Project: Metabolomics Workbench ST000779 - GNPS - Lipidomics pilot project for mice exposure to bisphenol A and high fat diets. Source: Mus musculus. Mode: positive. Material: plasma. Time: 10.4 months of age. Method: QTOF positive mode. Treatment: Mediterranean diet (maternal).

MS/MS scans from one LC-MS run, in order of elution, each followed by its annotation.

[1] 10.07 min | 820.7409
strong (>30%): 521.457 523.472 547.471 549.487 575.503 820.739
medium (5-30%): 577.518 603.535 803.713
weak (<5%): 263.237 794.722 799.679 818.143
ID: [M+NH4]+ of TG 48:2, C51H94O6 (rule-based lipid annotation).

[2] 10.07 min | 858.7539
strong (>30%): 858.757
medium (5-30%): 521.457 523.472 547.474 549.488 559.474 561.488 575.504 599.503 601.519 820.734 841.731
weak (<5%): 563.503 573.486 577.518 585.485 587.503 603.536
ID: triacylglycerol; TG 51:4; C54H96O6; [M+NH4]+. Only the total of carbons and double bonds is known.

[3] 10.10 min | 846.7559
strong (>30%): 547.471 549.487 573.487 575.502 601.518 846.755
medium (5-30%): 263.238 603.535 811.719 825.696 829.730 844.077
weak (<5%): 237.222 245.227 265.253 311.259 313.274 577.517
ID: Level 3: TG 50:3 | C53H96O6 | [M+NH4]+.

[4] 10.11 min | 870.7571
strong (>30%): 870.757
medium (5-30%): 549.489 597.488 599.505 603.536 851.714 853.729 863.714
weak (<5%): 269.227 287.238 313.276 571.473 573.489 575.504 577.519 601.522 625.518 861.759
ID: Level 3: TG 52:5 | C55H96O6 | [M+NH4]+.

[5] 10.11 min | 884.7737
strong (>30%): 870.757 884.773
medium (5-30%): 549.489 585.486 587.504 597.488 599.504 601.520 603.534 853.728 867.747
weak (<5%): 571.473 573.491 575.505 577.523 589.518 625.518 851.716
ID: Composition C56H102NO6+; not identified further. Class: Glycerolipids.

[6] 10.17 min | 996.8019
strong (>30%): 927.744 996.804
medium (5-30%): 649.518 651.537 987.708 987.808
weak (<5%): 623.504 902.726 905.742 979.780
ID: Ion formula probably C65H106NO6+.

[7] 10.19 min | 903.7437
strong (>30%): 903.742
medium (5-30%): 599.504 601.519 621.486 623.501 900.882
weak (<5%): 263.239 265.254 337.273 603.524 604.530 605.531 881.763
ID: Likely formula C57H100O6 ([M+Na]+, ion C57H100NaO6+). Class: Glycerolipids.

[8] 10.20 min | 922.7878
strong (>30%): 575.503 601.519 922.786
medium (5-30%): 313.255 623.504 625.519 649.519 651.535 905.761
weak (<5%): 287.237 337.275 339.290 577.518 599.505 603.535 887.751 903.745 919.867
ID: Lipid: TG 56:7 (C59H100O6, [M+NH4]+).
